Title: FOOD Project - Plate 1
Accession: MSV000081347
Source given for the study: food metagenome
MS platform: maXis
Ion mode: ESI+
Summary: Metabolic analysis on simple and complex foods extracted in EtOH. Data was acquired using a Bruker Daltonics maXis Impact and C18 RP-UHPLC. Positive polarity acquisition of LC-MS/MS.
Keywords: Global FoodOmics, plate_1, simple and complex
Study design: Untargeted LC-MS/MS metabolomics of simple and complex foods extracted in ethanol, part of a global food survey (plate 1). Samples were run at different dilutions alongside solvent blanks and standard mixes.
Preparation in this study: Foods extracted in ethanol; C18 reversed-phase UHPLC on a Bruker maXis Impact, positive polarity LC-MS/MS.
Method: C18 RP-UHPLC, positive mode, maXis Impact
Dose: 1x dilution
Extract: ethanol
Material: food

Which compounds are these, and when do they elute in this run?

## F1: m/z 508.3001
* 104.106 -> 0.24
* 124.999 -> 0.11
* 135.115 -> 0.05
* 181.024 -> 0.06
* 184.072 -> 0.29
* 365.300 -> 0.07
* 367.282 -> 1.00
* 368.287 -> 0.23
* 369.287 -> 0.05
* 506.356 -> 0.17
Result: Composition C24H47NO8P+; not identified further. Class: Glycerophospholipids. (p = 1.00). It comes off at 7.0 min.
Fragment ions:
- m/z 104.106 C5H14NO+
- m/z 124.999 C2H6O4P+
- m/z 135.115 C10H15+
- m/z 181.024 C5H10O5P+
- m/z 365.300 C23H41O3+ loss of CH6NO5P
- m/z 367.282 C22H39O4+ loss of C2H8NO4P

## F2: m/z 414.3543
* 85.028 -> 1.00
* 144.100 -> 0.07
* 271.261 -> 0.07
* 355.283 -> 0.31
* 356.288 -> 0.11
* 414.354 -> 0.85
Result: [M+H]+ of CAR 17:0, C24H47NO4 (rule-based lipid annotation). It comes off at 7.1 min.
Fragment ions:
- m/z 85.028 C4H5O2+
- m/z 144.100 C7H14NO2+
- m/z 271.261 C17H35O2+ loss of C7H13NO2
- m/z 355.283 C21H39O4+ loss of C3H9N
- m/z 414.354 precursor

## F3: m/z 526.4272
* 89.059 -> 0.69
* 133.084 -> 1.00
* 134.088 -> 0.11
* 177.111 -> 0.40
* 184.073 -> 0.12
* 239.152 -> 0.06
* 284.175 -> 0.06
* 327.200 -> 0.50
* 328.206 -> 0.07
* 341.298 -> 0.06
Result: C27H60NO8+; most likely C27H56O8 as [M+NH4]+. No structure assigned. Class: Organooxygen compounds. (p = 0.97). It comes off at 7.7 min.
Possible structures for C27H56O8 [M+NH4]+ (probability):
- 19% CCCCCCCCCCCCCOCCOCCOCCOCCOCCOCCOCCO
- 10% CCCCCCCCCCCC(C)OCCOCCOCCOCCOCCOCCOCCO (in silico)
- 71% none of these
Fragment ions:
- m/z 327.200 C14H31O8+ loss of C13H29N

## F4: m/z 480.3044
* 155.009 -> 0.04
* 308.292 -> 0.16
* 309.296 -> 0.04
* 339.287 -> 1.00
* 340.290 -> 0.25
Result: Lipid: LPE 18:1 (C23H46NO7P, [M+H]+). It comes off at 6.7 min.
Fragment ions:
- m/z 155.009 C3H8O5P+
- m/z 308.292 C20H38NO+ loss of C3H9O6P
- m/z 339.287 C21H39O3+ loss of C2H8NO4P

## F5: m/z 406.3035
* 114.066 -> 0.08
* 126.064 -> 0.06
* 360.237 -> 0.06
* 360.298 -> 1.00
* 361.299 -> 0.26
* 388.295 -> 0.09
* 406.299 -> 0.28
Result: C23H40N3O3+; most likely C23H39N3O3 as [M+H]+. No structure assigned. (p = 0.91). It comes off at 7.3 min.
Fragment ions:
- m/z 114.066 C4H8N3O+
- m/z 126.064 C5H8N3O+
- m/z 360.298 C22H38N3O+ loss of CH2O2
- m/z 388.295 C23H38N3O2+ loss of H2O
- m/z 406.299 precursor

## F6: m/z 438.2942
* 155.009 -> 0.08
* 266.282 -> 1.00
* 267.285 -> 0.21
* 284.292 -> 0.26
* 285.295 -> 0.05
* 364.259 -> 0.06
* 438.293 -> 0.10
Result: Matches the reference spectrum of LPE O-16:1: C21H44NO6P, ion [M+H]+. The chain is known only by its carbons and double bonds. Class: ether lysophosphatidylethanolamine. It comes off at 6.8 min.
Fragment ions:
- m/z 155.009 C3H8O5P+
- m/z 266.282 C18H36N+ loss of C3H9O6P
- m/z 284.292 C18H38NO+ loss of C3H7O5P
- m/z 364.259 C18H39NO4P+ loss of C3H6O2
- m/z 438.293 precursor

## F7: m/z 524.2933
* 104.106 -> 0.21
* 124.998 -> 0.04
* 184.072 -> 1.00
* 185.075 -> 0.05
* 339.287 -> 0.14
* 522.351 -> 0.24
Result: [M+H]+ of LPS 18:1, C24H46NO9P. (p = 0.95). It comes off at 6.7 min.
Fragment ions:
- m/z 104.106 C5H14NO+
- m/z 124.998 C2H6O4P+
- m/z 184.072 C5H15NO4P+
- m/z 339.287 C21H39O3+ loss of C3H8NO6P

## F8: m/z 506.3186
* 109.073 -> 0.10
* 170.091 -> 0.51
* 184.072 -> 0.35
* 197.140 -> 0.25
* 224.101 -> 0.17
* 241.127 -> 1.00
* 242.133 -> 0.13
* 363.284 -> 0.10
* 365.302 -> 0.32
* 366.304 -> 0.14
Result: Formula only (level 4): ion C25H49NO7P+; adduct uncertain. It comes off at 6.8 min.
Fragment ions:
- m/z 184.072 C5H15NO4P+
- m/z 224.101 C8H19NO4P+
- m/z 363.284 C23H39O3+ loss of C2H10NO4P
- m/z 365.302 C23H41O3+ loss of C2H8NO4P

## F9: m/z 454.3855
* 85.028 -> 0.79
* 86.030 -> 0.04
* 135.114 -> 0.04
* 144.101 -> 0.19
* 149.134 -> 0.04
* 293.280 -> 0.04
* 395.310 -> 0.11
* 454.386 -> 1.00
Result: Lipid: CAR 20:1 (C27H51NO4, [M+H]+). It comes off at 7.7 min.
Fragment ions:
- m/z 85.028 C4H5O2+
- m/z 135.114 C10H15+
- m/z 144.101 C7H14NO2+
- m/z 293.280 C20H37O+ loss of C7H15NO3
- m/z 395.310 C24H43O4+ loss of C3H9N
- m/z 454.386 precursor

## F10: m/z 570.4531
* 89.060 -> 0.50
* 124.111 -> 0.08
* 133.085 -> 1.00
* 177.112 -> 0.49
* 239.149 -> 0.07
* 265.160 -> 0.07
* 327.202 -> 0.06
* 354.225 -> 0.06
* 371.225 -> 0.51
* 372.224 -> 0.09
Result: C29H64NO9+; most likely C29H60O9 as [M+NH4]+. No structure assigned. Class: Organooxygen compounds. (p = 0.93). It comes off at 7.7 min.
Possible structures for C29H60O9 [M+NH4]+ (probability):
- 26% CCCCCCCCCCCC(C)OCCOCCOCCOCCOCCOCCOCCOCCO
- 14% CCCCCCCCCCCCCOCCOCCOCCOCCOCCOCCOCCOCCO
- 4% CCCCCCCCCCC(CC)OCCOCCOCCOCCOCCOCCOCCOCCO (in silico)
- 3% CCCCCCC(CCCCCC)OCCOCCOCCOCCOCCOCCOCCOCCO (in silico)
- 53% none of these
Fragment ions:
- m/z 89.060 C4H9O2+
- m/z 133.085 C6H13O3+
- m/z 177.112 C8H17O4+
- m/z 239.149 C10H23O6+
- m/z 265.160 C12H25O6+
- m/z 327.202 C14H31O8+
- m/z 371.225 C16H35O9+ loss of C13H29N
- m/z 372.224 C15H34NO9+ loss of C14H30

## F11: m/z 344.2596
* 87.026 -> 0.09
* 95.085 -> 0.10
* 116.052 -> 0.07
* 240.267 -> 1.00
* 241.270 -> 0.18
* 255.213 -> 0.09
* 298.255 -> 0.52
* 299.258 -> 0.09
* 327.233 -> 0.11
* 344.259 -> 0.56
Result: Composition C19H38NO2S+; not identified further. Class: Carboxylic acids and derivatives. (p = 0.98). It comes off at 7.6 min.
Fragment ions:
- m/z 87.026 C4H7S+
- m/z 95.085 C7H11+
- m/z 116.052 C5H10NS+
- m/z 240.267 C16H34N+ loss of C3H4O2S
- m/z 255.213 C16H31S+ loss of C3H7NO2
- m/z 298.255 C18H36NS+ loss of CH2O2
- m/z 327.233 C19H35O2S+ loss of NH3
- m/z 344.259 precursor

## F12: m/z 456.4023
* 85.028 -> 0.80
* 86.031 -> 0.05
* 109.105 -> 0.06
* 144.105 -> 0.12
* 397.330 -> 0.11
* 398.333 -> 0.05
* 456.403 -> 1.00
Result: Composition C27H54NO4+; not identified further. Class: Fatty Acyls. (p = 1.00). It comes off at 8.3 min.
Fragment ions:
- m/z 85.028 C4H5O2+
- m/z 397.330 C24H45O4+ loss of C3H9N
- m/z 456.403 precursor

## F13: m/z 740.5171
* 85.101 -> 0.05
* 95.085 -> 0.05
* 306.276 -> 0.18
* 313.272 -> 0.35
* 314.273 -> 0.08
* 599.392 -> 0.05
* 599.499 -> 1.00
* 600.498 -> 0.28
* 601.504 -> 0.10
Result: [M+H]+ of PE 36:4, C41H74NO8P (rule-based lipid annotation). It comes off at 7.9 min.
Fragment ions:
- m/z 85.101 C6H13+
- m/z 95.085 C7H11+
- m/z 306.276 C20H36NO+
- m/z 313.272 C19H37O3+
- m/z 599.499 C39H67O4+ loss of C2H8NO4P
- m/z 600.498 C38H66NO4+ loss of C3H9O4P

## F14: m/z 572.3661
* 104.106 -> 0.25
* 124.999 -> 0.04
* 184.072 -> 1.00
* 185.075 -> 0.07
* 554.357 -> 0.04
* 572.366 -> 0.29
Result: Lipid: LPC 22:4 (C30H54NO7P, [M+H]+). It comes off at 6.9 min.
Fragment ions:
- m/z 104.106 C5H14NO+
- m/z 124.999 C2H6O4P+
- m/z 184.072 C5H15NO4P+
- m/z 554.357 C30H53NO6P+ loss of H2O
- m/z 572.366 precursor

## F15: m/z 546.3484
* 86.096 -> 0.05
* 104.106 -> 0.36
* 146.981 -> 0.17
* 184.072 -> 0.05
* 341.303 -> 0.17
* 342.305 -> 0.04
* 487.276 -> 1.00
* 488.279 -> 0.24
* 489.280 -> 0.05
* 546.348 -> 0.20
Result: C26H54NO7P, seen as [M+Na]+: LPC 18:0. Class: lysophosphatidylcholine. It comes off at 7.2 min.
Fragment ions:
- m/z 86.096 C5H12N+
- m/z 104.106 C5H14NO+
- m/z 146.981 C2H5NaO4P+
- m/z 341.303 C21H41O3+
- m/z 487.276 C23H45NaO7P+ loss of C3H9N

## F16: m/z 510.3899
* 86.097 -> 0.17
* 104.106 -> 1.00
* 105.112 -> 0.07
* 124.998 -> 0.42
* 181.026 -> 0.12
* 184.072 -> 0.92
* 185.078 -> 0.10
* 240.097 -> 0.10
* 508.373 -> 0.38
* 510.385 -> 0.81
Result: Level 3: C26H56NO6P | [M+H]+ | LPC O-18:0 or isomer. Class: ether lysophosphatidylcholine. It comes off at 7.4 min.
Fragment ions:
- m/z 104.106 C5H14NO+
- m/z 124.998 C2H6O4P+
- m/z 240.097 C8H19NO5P+
- m/z 510.385 precursor

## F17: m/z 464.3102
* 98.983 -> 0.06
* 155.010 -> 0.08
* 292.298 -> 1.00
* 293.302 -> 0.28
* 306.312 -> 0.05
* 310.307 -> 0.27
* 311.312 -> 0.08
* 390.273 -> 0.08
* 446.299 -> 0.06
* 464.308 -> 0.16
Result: C23H47NO6P+; most likely C23H46NO6P as [M+H]+. No structure assigned. Class: Glycerophospholipids. (p = 0.99). It comes off at 6.9 min.
Possible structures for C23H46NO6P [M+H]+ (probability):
- 14% CCCCCC=CCC=CCCCCCCCCNCCOP(=O)(O)OCC(O)CO (in silico)
- 86% none of these
Fragment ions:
- m/z 98.983 H4O4P+
- m/z 292.298 C20H38N+ loss of C3H9O6P
- m/z 306.312 C21H40N+ loss of C2H7O6P
- m/z 310.307 C20H40NO+ loss of C3H7O5P
- m/z 390.273 C20H41NO4P+ loss of C3H6O2
- m/z 446.299 C23H45NO5P+ loss of H2O
- m/z 464.308 precursor

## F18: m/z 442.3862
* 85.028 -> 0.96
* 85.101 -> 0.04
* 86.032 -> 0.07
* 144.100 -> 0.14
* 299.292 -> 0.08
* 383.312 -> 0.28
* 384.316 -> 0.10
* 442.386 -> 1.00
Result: Lipid: CAR 19:0 (C26H51NO4, [M+H]+). It comes off at 7.8 min.
Fragment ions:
- m/z 85.028 C4H5O2+
- m/z 85.101 C6H13+
- m/z 144.100 C7H14NO2+
- m/z 299.292 C19H39O2+ loss of C7H13NO2
- m/z 383.312 C23H43O4+ loss of C3H9N
- m/z 442.386 precursor

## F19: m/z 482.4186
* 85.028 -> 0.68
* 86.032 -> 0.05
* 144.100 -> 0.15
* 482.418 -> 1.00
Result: Composition C29H56NO4+; not identified further. Class: Fatty Acyls. (p = 1.00). It comes off at 8.4 min.
Fragment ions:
- m/z 85.028 C4H5O2+
- m/z 144.100 C7H14NO2+
- m/z 482.418 precursor

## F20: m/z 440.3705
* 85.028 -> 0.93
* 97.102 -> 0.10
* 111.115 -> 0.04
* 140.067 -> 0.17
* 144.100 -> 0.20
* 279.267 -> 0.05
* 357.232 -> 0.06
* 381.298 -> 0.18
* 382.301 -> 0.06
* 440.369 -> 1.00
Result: Fragments are those of a acylcarnitine. Mass fits CAR 19:1, C26H49NO4, as [M+H]+. It comes off at 7.3 min.
Fragment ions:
- m/z 85.028 C4H5O2+
- m/z 97.102 C7H13+
- m/z 111.115 C8H15+
- m/z 144.100 C7H14NO2+
- m/z 279.267 C19H35O+ loss of C7H15NO3
- m/z 381.298 C23H41O4+ loss of C3H9N
- m/z 440.369 precursor

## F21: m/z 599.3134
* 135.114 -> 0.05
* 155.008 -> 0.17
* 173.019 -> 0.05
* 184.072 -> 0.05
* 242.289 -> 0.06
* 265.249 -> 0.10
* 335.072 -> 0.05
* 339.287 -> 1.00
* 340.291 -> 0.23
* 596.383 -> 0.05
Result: C27H52O12P+; most likely C27H51O12P as [M+H]+. No structure assigned. Class: Glycerophospholipids. (p = 0.97). It comes off at 6.7 min.
Fragment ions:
- m/z 155.008 C3H8O5P+
- m/z 173.019 C3H10O6P+
- m/z 265.249 C18H33O+
- m/z 335.072 C9H20O11P+
- m/z 339.287 C21H39O3+

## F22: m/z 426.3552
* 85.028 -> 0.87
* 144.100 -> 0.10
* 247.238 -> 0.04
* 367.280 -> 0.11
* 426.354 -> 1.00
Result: C25H47NO4, seen as [M+H]+: CAR 18:1. Class: acylcarnitine. It comes off at 7.1 min.
Fragment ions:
- m/z 85.028 C4H5O2+
- m/z 144.100 C7H14NO2+
- m/z 247.238 C18H31+ loss of C7H17NO4
- m/z 367.280 C22H39O4+ loss of C3H9N
- m/z 426.354 precursor

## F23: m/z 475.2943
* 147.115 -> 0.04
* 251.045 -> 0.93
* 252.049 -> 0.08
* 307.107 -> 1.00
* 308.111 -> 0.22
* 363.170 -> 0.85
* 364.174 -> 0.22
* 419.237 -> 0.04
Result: C28H44O4P+; most likely C28H43O4P as [M+H]+. No structure assigned. Class: Organic phosphoric acids and derivatives. (p = 0.90). It comes off at 8.2 min.
Possible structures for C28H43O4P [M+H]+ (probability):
- 30% bis(2,4-ditert-butylphenyl) hydrogen phosphate, CC(C)(C)c1ccc(OP(=O)(O)Oc2ccc(C(C)(C)C)cc2C(C)(C)C)c(C(C)(C)C)c1
- 7% bis(2,6-ditert-butylphenyl) hydrogen phosphate, CC(C)(C)c1cccc(C(C)(C)C)c1OP(=O)(O)Oc1c(C(C)(C)C)cccc1C(C)(C)C
- 4% CC(C)(C)CC(C)(C)c1ccc(OP(=O)(O)Oc2ccc(C(C)(C)CC(C)(C)C)cc2)cc1
- 3% bis(3,5-ditert-butylphenyl) hydrogen phosphate, CC(C)(C)c1cc(OP(=O)(O)Oc2cc(C(C)(C)C)cc(C(C)(C)C)c2)cc(C(C)(C)C)c1
- 56% none of these
Fragment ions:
- m/z 147.115 C11H15+
- m/z 307.107 C16H20O4P+ loss of C12H24
- m/z 363.170 C20H28O4P+ loss of C8H16
- m/z 419.237 C24H36O4P+ loss of C4H8

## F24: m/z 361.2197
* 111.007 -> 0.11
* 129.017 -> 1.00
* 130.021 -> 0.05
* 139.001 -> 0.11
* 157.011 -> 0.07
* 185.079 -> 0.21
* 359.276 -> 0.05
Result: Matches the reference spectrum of Tributyl citrate. Formula C18H32O7, ion [M+H]+, structure CCCCOC(=O)CC(O)(CC(=O)OCCCC)C(=O)OCCCC. (Organic acids and derivatives / Carboxylic acids and derivatives). It comes off at 7.1 min.
Fragment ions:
- m/z 111.007 C5H3O3+
- m/z 129.017 C5H5O4+
- m/z 157.011 C6H5O5+
- m/z 185.079 C9H13O4+ loss of C9H20O3

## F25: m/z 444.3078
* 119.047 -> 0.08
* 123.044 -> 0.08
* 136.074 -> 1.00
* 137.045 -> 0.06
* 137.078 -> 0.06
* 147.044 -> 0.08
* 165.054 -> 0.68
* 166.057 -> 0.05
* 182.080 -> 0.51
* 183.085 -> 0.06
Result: [M+H]+ of FA 18:2 amide of tyrosine, C27H41NO4; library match, given at the level the spectrum supports. The chain is known only by its carbons and double bonds. (N-acyl amide). It comes off at 7.4 min.
Fragment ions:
- m/z 119.047 C8H7O+
- m/z 123.044 C7H7O2+
- m/z 136.074 C8H10NO+
- m/z 147.044 C9H7O2+
- m/z 165.054 C9H9O3+
- m/z 182.080 C9H12NO3+

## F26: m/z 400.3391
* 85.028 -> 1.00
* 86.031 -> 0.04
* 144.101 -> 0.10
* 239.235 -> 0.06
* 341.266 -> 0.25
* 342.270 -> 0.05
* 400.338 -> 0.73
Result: [M+H]+ of CAR 16:0, C23H45NO4 (rule-based lipid annotation). It comes off at 6.9 min.
Fragment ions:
- m/z 85.028 C4H5O2+
- m/z 144.101 C7H14NO2+
- m/z 239.235 C16H31O+ loss of C7H15NO3
- m/z 341.266 C20H37O4+ loss of C3H9N
- m/z 400.338 precursor

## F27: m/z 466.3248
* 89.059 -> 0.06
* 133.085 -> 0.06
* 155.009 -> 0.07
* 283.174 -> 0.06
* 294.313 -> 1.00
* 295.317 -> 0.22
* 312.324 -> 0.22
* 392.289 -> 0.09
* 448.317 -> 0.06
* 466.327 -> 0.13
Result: C23H49NO6P+; most likely C23H48NO6P as [M+H]+. No structure assigned. Class: Glycerophospholipids. (p = 0.96). It comes off at 7.4 min.
Possible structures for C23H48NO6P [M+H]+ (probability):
- 9% CCCCCCCCC=CCCCCCCCCNCCOP(=O)(O)OCC(O)CO (in silico)
- 91% none of these
Fragment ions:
- m/z 155.009 C3H8O5P+
- m/z 294.313 C20H40N+ loss of C3H9O6P
- m/z 312.324 C20H42NO+ loss of C3H7O5P
- m/z 392.289 C20H43NO4P+ loss of C3H6O2
- m/z 448.317 C23H47NO5P+ loss of H2O
- m/z 466.327 precursor

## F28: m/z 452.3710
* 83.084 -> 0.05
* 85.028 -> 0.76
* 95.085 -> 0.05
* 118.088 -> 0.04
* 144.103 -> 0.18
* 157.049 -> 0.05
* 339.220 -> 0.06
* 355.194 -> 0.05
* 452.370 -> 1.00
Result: Composition C27H50NO4+; not identified further. Class: Fatty Acyls. (p = 1.00). It comes off at 7.3 min.
Fragment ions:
- m/z 83.084 C6H11+
- m/z 85.028 C4H5O2+
- m/z 95.085 C7H11+
- m/z 144.103 C7H14NO2+
- m/z 157.049 C7H9O4+
- m/z 452.370 precursor

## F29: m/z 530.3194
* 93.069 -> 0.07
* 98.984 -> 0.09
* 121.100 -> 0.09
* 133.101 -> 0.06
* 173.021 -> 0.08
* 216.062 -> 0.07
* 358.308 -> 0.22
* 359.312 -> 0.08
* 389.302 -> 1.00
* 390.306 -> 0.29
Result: LPE 22:4, C27H48NO7P, [M+H]+; lysophosphatidylethanolamine by its class-specific fragments. It comes off at 6.9 min.
Fragment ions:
- m/z 93.069 C7H9+
- m/z 98.984 H4O4P+
- m/z 121.100 C9H13+
- m/z 133.101 C10H13+
- m/z 358.308 C24H40NO+ loss of C3H9O6P
- m/z 389.302 C25H41O3+ loss of C2H8NO4P

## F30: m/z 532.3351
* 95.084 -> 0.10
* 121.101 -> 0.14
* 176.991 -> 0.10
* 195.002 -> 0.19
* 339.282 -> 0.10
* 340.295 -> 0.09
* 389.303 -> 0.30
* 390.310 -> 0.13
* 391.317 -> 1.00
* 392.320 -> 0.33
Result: [M+H]+ of LPE 22:3, C27H50NO7P (rule-based lipid annotation). It comes off at 7.0 min.
Fragment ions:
- m/z 95.084 C7H11+
- m/z 121.101 C9H13+
- m/z 195.002 C5H8O6P+
- m/z 389.303 C25H41O3+ loss of C2H10NO4P
- m/z 390.310 C21H45NO3P+ loss of C6H6O4
- m/z 391.317 C25H43O3+ loss of C2H8NO4P

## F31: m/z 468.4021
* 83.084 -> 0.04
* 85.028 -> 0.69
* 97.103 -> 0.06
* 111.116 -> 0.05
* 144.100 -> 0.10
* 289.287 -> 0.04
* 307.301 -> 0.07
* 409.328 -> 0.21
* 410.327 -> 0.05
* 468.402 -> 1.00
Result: acylcarnitine; CAR 21:1; C28H53NO4; [M+H]+. The chain is known only by its carbons and double bonds. It comes off at 7.9 min.
Fragment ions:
- m/z 83.084 C6H11+
- m/z 85.028 C4H5O2+
- m/z 111.116 C8H15+
- m/z 144.100 C7H14NO2+
- m/z 289.287 C21H37+ loss of C7H17NO4
- m/z 307.301 C21H39O+ loss of C7H15NO3
- m/z 409.328 C25H45O4+ loss of C3H9N
- m/z 410.327 C24H44NO4+ loss of C4H10
- m/z 468.402 precursor

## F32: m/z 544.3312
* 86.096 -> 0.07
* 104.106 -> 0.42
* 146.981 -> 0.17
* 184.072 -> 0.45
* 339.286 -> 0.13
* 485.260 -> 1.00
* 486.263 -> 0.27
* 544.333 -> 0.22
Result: C26H52NNaO7P+; most likely C26H52NO7P as [M+Na]+. No structure assigned. Class: Glycerophospholipids. (p = 1.00). It comes off at 6.8 min.
Fragment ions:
- m/z 86.096 C5H12N+
- m/z 104.106 C5H14NO+
- m/z 146.981 C2H5NaO4P+
- m/z 485.260 C23H43NaO7P+ loss of C3H9N
- m/z 544.333 precursor

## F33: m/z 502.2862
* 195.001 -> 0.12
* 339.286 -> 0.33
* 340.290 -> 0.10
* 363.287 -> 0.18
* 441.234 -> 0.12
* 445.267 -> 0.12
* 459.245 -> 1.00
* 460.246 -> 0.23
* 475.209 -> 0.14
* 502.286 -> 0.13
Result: Tentative: LPE 18:1 (C23H46NO7P, [M+Na]+). Class: lysophosphatidylethanolamine. It comes off at 6.7 min.
Fragment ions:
- m/z 195.001 C3H9NaO6P+
- m/z 363.287 C21H40NaO3+ loss of C2H6NO4P
- m/z 441.234 C21H39NaO6P+ loss of C2H7NO
- m/z 459.245 C21H41NaO7P+ loss of C2H5N
- m/z 502.286 precursor

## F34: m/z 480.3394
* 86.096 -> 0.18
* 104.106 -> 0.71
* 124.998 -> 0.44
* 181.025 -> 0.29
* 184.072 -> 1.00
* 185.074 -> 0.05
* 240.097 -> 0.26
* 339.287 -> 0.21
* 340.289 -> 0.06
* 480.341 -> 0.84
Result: C24H51NO6P+; most likely C24H50NO6P as [M+H]+. No structure assigned. Class: Glycerophospholipids. (p = 0.98). It comes off at 6.8 min.
Fragment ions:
- m/z 86.096 C5H12N+
- m/z 104.106 C5H14NO+
- m/z 124.998 C2H6O4P+
- m/z 181.025 C5H10O5P+
- m/z 184.072 C5H15NO4P+
- m/z 240.097 C8H19NO5P+
- m/z 339.287 C21H39O3+ loss of C3H12NO3P
- m/z 480.341 precursor

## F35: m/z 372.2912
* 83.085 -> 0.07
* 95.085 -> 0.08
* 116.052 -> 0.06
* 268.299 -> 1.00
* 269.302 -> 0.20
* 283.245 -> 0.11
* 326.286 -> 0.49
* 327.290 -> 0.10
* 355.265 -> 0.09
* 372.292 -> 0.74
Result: C21H42NO2S+; most likely C21H41NO2S as [M+H]+. No structure assigned. Class: Carboxylic acids and derivatives. (p = 0.94). It comes off at 8.4 min.
Possible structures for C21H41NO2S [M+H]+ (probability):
- 22% CCCCCCCCCCCCCCCCCC1NC(C(=O)O)CS1 (in silico)
- 78% none of these
Fragment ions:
- m/z 83.085 C6H11+
- m/z 95.085 C7H11+
- m/z 116.052 C5H10NS+
- m/z 268.299 C18H38N+ loss of C3H4O2S
- m/z 283.245 C18H35S+ loss of C3H7NO2
- m/z 326.286 C20H40NS+ loss of CH2O2
- m/z 355.265 C21H39O2S+ loss of NH3
- m/z 372.292 precursor

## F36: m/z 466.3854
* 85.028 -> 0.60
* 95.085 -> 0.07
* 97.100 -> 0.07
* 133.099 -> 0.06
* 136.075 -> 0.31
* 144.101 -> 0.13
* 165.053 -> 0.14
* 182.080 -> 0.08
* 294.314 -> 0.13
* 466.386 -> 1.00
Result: Fragments are those of a acylcarnitine. Mass fits CAR 21:2, C28H51NO4, as [M+H]+. It comes off at 7.5 min.
Fragment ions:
- m/z 85.028 C4H5O2+
- m/z 95.085 C7H11+
- m/z 97.100 C7H13+
- m/z 133.099 C10H13+
- m/z 136.075 C8H10NO+
- m/z 144.101 C7H14NO2+
- m/z 165.053 C9H9O3+
- m/z 182.080 C9H12NO3+
- m/z 294.314 C20H40N+ loss of C8H12O4
- m/z 466.386 precursor
